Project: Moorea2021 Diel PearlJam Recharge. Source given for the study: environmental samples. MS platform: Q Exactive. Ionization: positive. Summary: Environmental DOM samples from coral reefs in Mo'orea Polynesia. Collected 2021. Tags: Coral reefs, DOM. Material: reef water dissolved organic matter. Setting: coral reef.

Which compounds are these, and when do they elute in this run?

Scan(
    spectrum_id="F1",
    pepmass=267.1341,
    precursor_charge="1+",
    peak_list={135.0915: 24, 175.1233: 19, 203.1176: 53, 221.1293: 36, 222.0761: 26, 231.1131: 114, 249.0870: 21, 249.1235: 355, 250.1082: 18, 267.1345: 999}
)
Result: Ion C13H19N2O4+, likely [M+H]+ of C13H18N2O4; structure open. Confidence 0.89. RT = 1.4 min.
Peak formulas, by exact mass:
- 267.1345 C13H19N2O4+ (precursor)
- 250.1082 C13H16NO4+
- 249.1235 C13H17N2O3+
- 231.1131 C13H15N2O2+
- 222.0761 C11H12NO4+
- 221.1293 C12H17N2O2+
- 203.1176 C12H15N2O+
- 175.1233 C11H15N2+
- 135.0915 C8H11N2+

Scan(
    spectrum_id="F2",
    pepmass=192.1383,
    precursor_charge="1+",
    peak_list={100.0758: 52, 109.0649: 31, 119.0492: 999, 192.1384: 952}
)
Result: Composition C12H18NO+; not identified further. Likely class: Benzene and substituted derivatives. Confidence 1.00. RT = 1.3 min.
Peak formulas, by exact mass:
- 192.1384 C12H18NO+ (precursor)
- 119.0492 C8H7O+
- 100.0758 C5H10NO+

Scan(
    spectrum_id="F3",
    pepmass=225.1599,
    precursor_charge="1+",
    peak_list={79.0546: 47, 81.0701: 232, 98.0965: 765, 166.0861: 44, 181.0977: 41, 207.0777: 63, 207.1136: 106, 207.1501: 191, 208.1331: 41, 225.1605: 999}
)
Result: Composition C12H21N2O2+; not identified further. Confidence 1.00. RT = 1.2 min.
Peak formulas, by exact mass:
- 225.1605 C12H21N2O2+ (precursor)
- 208.1331 C12H18NO2+
- 207.1501 C12H19N2O+
- 181.0977 C9H13N2O2+
- 166.0861 C9H12NO2+
- 98.0965 C6H12N+
- 81.0701 C6H9+
- 79.0546 C6H7+

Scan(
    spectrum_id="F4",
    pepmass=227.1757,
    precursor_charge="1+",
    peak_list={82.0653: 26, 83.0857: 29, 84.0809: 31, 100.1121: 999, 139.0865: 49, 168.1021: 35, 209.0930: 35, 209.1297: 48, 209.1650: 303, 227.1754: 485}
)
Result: Composition C12H23N2O2+; not identified further. Confidence 1.00. RT = 0.7 min.
Peak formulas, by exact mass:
- 227.1754 C12H23N2O2+ (precursor)
- 209.1650 C12H21N2O+
- 139.0865 C7H11N2O+
- 100.1121 C6H14N+

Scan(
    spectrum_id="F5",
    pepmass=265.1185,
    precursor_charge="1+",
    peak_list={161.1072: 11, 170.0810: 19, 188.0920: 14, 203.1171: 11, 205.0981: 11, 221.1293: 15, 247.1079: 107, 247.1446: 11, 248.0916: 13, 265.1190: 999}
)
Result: Composition C13H17N2O4+; not identified further. Confidence 1.00. RT = 1.2 min.
Peak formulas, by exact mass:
- 265.1190 C13H17N2O4+ (precursor)
- 248.0916 C13H14NO4+
- 247.1079 C13H15N2O3+
- 221.1293 C12H17N2O2+
- 205.0981 C11H13N2O2+
- 188.0920 C8H14NO4+
- 170.0810 C8H12NO3+
- 161.1072 C10H13N2+

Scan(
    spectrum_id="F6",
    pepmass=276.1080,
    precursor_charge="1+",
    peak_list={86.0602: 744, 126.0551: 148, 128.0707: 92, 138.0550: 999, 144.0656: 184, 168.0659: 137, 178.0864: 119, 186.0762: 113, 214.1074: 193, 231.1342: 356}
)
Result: Composition C11H18NO7+; not identified further. Likely class: Organooxygen compounds. Confidence 1.00. RT = 1.5 min.
Possible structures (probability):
- N-Acetylmuramic Acid, CC(=O)NC1C(O)OC(CO)C(O)C1OC(C)C(=O)O as [M+H-H2O]+, p=44%
- CC(O)=NC1C2OCC(O2)C(O)C1OC(C)C(=O)O as [M+H]+, p=19%
- C=CC(=O)N(C(C)=O)C1C(O)OC(CO)C(O)C1O as [M+H]+, p=3%
- something else, p=34%
Peak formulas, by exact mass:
- 214.1074 C10H16NO4+
- 186.0762 C8H12NO4+
- 178.0864 C10H12NO2+
- 168.0659 C8H10NO3+
- 144.0656 C6H10NO3+
- 138.0550 C7H8NO2+
- 128.0707 C6H10NO2+
- 126.0551 C6H8NO2+
- 86.0602 C4H8NO+

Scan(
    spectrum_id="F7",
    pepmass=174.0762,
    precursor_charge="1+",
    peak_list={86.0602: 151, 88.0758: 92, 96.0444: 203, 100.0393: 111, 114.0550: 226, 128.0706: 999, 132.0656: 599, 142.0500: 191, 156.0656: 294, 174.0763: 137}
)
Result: Ion C7H12NO4+, likely [M+H]+ of C7H11NO4; structure open. Likely class: Carboxylic acids and derivatives. Confidence 1.00. RT = 0.7 min.
Peak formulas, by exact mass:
- 174.0763 C7H12NO4+ (precursor)
- 156.0656 C7H10NO3+
- 142.0500 C6H8NO3+
- 132.0656 C5H10NO3+
- 128.0706 C6H10NO2+
- 114.0550 C5H8NO2+
- 100.0393 C4H6NO2+
- 96.0444 C5H6NO+
- 88.0758 C4H10NO+
- 86.0602 C4H8NO+

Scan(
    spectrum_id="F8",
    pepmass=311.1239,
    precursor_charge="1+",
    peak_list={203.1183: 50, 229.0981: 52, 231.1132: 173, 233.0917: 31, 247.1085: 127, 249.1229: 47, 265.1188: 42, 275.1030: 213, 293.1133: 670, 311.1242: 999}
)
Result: Ion C14H19N2O6+, likely [M+H]+ of C14H18N2O6; structure open. Confidence 0.93. RT = 1.1 min.
Possible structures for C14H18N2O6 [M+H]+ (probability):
- O=C(O)CCCNC1=CC(=O)C(NCCCC(=O)O)=CC1=O, p=14%
- O=C(O)CCCCNC=CC1=CC(C(=O)O)=NC(C(=O)O)C1 (in silico), p=6%
- something else, p=80%
Peak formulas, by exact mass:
- 311.1242 C14H19N2O6+ (precursor)
- 293.1133 C14H17N2O5+
- 275.1030 C14H15N2O4+
- 265.1188 C13H17N2O4+
- 249.1229 C13H17N2O3+
- 247.1085 C13H15N2O3+
- 233.0917 C12H13N2O3+
- 231.1132 C13H15N2O2+
- 229.0981 C13H13N2O2+
- 203.1183 C12H15N2O+

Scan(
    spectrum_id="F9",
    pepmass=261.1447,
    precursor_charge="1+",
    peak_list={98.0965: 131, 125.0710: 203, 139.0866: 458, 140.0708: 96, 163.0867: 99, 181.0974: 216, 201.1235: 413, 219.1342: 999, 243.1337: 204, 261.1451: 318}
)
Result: Ion C11H21N2O5+, likely [M+H]+ of C11H20N2O5; structure open. Confidence 0.79. RT = 1.3 min.
Possible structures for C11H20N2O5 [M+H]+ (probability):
- pochonicine, CC(=O)NCC1C(O)C(O)C2C(O)CC(CO)N12, p=11%
- something else, p=89%
Peak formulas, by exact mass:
- 261.1451 C11H21N2O5+ (precursor)
- 243.1337 C11H19N2O4+
- 219.1342 C9H19N2O4+
- 201.1235 C9H17N2O3+
- 181.0974 C9H13N2O2+
- 163.0867 C9H11N2O+
- 140.0708 C7H10NO2+
- 139.0866 C7H11N2O+
- 125.0710 C6H9N2O+
- 98.0965 C6H12N+

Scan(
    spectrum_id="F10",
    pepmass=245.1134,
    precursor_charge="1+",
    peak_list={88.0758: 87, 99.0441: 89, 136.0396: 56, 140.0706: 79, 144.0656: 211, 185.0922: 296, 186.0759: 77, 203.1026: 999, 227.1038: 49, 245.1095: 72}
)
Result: Composition C10H17N2O5+; not identified further. Likely class: Carboxylic acids and derivatives. Confidence 1.00. RT = 1.4 min.
Peak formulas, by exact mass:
- 227.1038 C10H15N2O4+
- 203.1026 C8H15N2O4+
- 186.0759 C8H12NO4+
- 185.0922 C8H13N2O3+
- 144.0656 C6H10NO3+
- 140.0706 C7H10NO2+
- 136.0396 C7H6NO2+
- 99.0441 C5H7O2+
- 88.0758 C4H10NO+

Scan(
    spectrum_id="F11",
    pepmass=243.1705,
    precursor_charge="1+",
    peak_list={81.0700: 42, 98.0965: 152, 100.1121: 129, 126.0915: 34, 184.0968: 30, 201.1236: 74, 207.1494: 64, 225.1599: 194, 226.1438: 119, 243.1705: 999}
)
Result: Composition C12H23N2O3+; not identified further. Confidence 0.95. RT = 1.2 min.
Peak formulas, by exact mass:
- 243.1705 C12H23N2O3+ (precursor)
- 226.1438 C12H20NO3+
- 225.1599 C12H21N2O2+
- 207.1494 C12H19N2O+
- 201.1236 C9H17N2O3+
- 184.0968 C9H14NO3+
- 126.0915 C7H12NO+
- 100.1121 C6H14N+
- 98.0965 C6H12N+
- 81.0700 C6H9+

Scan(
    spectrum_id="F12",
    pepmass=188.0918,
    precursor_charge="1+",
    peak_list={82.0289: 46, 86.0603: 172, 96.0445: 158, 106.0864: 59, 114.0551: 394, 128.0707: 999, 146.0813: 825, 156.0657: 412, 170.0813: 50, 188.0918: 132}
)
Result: Composition C8H14NO4+; not identified further. Likely class: Organooxygen compounds. Confidence 1.00. RT = 1.6 min.
Peak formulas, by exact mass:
- 188.0918 C8H14NO4+ (precursor)
- 170.0813 C8H12NO3+
- 156.0657 C7H10NO3+
- 146.0813 C6H12NO3+
- 128.0707 C6H10NO2+
- 114.0551 C5H8NO2+
- 106.0864 C4H12NO2+
- 96.0445 C5H6NO+
- 86.0603 C4H8NO+
- 82.0289 C4H4NO+

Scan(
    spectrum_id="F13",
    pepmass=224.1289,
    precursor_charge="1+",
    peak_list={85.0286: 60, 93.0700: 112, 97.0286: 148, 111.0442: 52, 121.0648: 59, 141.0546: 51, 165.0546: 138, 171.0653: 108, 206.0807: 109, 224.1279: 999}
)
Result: Composition C12H18NO3+; not identified further. Confidence 0.99. RT = 0.9 min.
Peak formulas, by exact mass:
- 224.1279 C12H18NO3+ (precursor)
- 165.0546 C9H9O3+
- 141.0546 C7H9O3+
- 121.0648 C8H9O+
- 111.0442 C6H7O2+
- 97.0286 C5H5O2+
- 93.0700 C7H9+
- 85.0286 C4H5O2+

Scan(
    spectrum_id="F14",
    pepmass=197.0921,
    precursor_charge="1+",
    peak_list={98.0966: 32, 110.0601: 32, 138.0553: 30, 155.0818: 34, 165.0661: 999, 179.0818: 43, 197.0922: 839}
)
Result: Composition C9H13N2O3+; not identified further. Confidence 0.99. RT = 1.4 min.
Peak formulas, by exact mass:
- 197.0922 C9H13N2O3+ (precursor)
- 179.0818 C9H11N2O2+
- 165.0661 C8H9N2O2+

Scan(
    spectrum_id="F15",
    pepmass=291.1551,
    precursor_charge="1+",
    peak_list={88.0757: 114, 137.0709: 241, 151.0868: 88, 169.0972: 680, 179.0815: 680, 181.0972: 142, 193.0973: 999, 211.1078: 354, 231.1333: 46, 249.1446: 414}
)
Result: Ion C12H23N2O6+, likely [M+H]+ of C12H22N2O6; structure open. Confidence 0.96. RT = 1.2 min.
Peak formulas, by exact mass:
- 249.1446 C10H21N2O5+
- 231.1333 C10H19N2O4+
- 211.1078 C10H15N2O3+
- 193.0973 C10H13N2O2+
- 181.0972 C9H13N2O2+
- 179.0815 C9H11N2O2+
- 169.0972 C8H13N2O2+
- 151.0868 C8H11N2O+
- 137.0709 C7H9N2O+
- 88.0757 C4H10NO+

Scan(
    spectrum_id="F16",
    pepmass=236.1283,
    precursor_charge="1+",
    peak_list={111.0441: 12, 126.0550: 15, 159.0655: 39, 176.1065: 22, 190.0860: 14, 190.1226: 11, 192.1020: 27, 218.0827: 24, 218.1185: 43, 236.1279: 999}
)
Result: Composition C13H18NO3+; not identified further. Confidence 0.99. RT = 1.0 min.
Peak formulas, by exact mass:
- 236.1279 C13H18NO3+ (precursor)
- 218.1185 C13H16NO2+
- 192.1020 C11H14NO2+
- 190.1226 C12H16NO+
- 190.0860 C11H12NO2+
- 176.1065 C11H14NO+
- 126.0550 C6H8NO2+
- 111.0441 C6H7O2+

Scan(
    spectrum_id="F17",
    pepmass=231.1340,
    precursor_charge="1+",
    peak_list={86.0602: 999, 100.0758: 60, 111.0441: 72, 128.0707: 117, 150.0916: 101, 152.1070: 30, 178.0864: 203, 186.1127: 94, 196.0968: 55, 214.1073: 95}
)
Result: Composition C10H19N2O4+; not identified further. Likely class: Carboxylic acids and derivatives. Confidence 1.00. RT = 1.5 min.
Peak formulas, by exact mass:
- 214.1073 C10H16NO4+
- 196.0968 C10H14NO3+
- 186.1127 C9H16NO3+
- 178.0864 C10H12NO2+
- 150.0916 C9H12NO+
- 128.0707 C6H10NO2+
- 111.0441 C6H7O2+
- 100.0758 C5H10NO+
- 86.0602 C4H8NO+
